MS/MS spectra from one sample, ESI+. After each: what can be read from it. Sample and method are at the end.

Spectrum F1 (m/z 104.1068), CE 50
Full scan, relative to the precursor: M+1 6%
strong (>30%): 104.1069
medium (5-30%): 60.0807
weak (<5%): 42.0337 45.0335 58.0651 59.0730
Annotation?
[M]+ of C5H14NO: Choline, C[N+](C)(C)CCO. Likely class: Organonitrogen compounds. Estimated probability 0.95. Retention 4.1 min.
Peaks: 45.0335 C2H5O+; 58.0651 C3H8N+ dimethyliminium; 60.0807 C3H10N+ protonated trimethylamine; 104.1069 C5H14NO+ precursor
Ranked candidates for C5H14NO [M]+: 0.95 Choline, C[N+](C)(C)CCO; 0.05 not listed

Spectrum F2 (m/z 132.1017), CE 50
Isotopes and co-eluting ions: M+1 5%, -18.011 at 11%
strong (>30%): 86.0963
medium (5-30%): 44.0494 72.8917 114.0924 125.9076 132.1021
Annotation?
Ion C6H14NO2+, likely [M+H]+ of C6H13NO2; structure open. Likely class: Carboxylic acids and derivatives. Estimated probability 0.90. Retention 4.1 min.
Peaks: 44.0494 C2H6N+; 86.0963 C5H12N+; 132.1021 C6H14NO2+ precursor
Ranked candidates for C6H13NO2 [M+H]+: 0.34 Leucine, CC(C)CC(N)C(=O)O; 0.66 not listed

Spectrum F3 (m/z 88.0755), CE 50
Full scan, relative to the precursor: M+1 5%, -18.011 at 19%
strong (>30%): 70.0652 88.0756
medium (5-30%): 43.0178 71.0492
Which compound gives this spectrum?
Ion C4H10NO+, likely [M+H]+ of C4H9NO; structure open. Estimated probability 0.95. Retention 4.1 min.
Peaks: 43.0178 C2H3O+; 70.0652 C4H8N+; 71.0492 C4H7O+; 88.0756 C4H10NO+ precursor
Ranked candidates for C4H9NO [M+H]+: 0.23 3-aminobutan-2-one, CC(=O)C(C)N; 0.03 4-iminobutan-2-ol, CC(O)CC=N; 0.74 not listed

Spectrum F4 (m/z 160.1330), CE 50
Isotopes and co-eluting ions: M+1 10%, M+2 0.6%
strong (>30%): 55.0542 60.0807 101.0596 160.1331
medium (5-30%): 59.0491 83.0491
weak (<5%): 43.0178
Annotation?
Ion formula C8H18NO2+; adduct and structure open. Estimated probability 1.00. Retention 4.1 min.
Peaks: 43.0178 C2H3O+; 55.0542 C4H7+; 59.0491 C3H7O+; 60.0807 C3H10N+; 83.0491 C5H7O+; 101.0596 C5H9O2+; 160.1331 C8H18NO2+ precursor

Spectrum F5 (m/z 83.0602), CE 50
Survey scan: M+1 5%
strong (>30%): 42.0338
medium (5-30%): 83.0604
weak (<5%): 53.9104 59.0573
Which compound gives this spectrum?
Ion formula C4H7N2+; adduct and structure open. Estimated probability 0.99. Retention 4.1 min.
Peaks: 42.0338 C2H4N+; 83.0604 C4H7N2+ precursor

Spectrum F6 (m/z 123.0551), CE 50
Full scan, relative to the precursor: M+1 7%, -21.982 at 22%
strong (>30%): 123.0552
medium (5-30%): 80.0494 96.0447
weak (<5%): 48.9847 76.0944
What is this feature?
Ion C6H7N2O+, likely [M+H]+ of C6H6N2O; structure open. Estimated probability 0.96. Retention 4.1 min.
Peaks: 80.0494 C5H6N+; 96.0447 C5H6NO+; 123.0552 C6H7N2O+ precursor
Ranked candidates for C6H6N2O [M+H]+: 0.30 Nicotinamide, NC(=O)c1cccnc1; 0.30 Isonicotinamide, NC(=O)c1ccncc1; 0.40 not listed

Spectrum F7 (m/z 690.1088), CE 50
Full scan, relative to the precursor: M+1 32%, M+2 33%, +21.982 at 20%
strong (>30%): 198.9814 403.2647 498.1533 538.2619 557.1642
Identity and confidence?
Unknown. Retention 4.1 min.

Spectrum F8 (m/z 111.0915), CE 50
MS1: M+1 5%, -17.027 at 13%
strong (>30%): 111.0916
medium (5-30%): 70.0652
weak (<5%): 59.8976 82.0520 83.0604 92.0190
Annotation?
Ion formula C6H11N2+; adduct and structure open. Estimated probability 0.99. Retention 4.1 min.
Peaks: 70.0652 C4H8N+; 83.0604 C4H7N2+; 111.0916 C6H11N2+ precursor

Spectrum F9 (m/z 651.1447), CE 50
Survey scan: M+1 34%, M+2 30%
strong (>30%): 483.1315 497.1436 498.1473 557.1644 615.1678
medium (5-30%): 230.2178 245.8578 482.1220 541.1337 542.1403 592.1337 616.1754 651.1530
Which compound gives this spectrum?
Unknown. Retention 4.1 min.

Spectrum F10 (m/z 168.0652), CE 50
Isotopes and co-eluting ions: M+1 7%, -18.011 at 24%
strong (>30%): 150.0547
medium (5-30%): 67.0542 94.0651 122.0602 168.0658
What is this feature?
Ion C8H10NO3+, likely [M+H]+ of C8H9NO3; structure open. Likely class: Pyridines and derivatives. Estimated probability 1.00. Retention 4.1 min.
Peaks: 67.0542 C5H7+; 94.0651 C6H8N+; 122.0602 C7H8NO+; 150.0547 C8H8NO2+; 168.0658 C8H10NO3+ precursor
Ranked candidates for C8H9NO3 [M+H]+: 0.15 Pyridoxal, Cc1ncc(CO)c(C=O)c1O; 0.85 not listed

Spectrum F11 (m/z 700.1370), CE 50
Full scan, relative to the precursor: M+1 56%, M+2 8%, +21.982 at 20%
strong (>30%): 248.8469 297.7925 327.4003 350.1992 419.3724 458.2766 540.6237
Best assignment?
Unknown. Retention 4.1 min.

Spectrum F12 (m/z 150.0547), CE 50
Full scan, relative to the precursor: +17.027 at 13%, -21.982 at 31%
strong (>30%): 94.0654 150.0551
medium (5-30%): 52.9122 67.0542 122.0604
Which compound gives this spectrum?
Ion formula C8H8NO2+; adduct and structure open. Estimated probability 1.00. Retention 4.1 min.
Peaks: 67.0542 C5H7+; 94.0654 C6H8N+; 122.0604 C7H8NO+; 150.0551 C8H8NO2+ precursor
Ranked candidates for C8H9NO3 [M+H-H2O]+: 0.16 Pyridoxal, Cc1ncc(CO)c(C=O)c1O; 0.84 not listed

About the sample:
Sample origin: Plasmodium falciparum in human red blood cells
Acquired on: Thermo Orbitrap Exploris 240
Treatment: vehicle (DMSO)
Strain: PfD7-GFP
Health: infected
Time: 12 h
Material: red blood cells
Sample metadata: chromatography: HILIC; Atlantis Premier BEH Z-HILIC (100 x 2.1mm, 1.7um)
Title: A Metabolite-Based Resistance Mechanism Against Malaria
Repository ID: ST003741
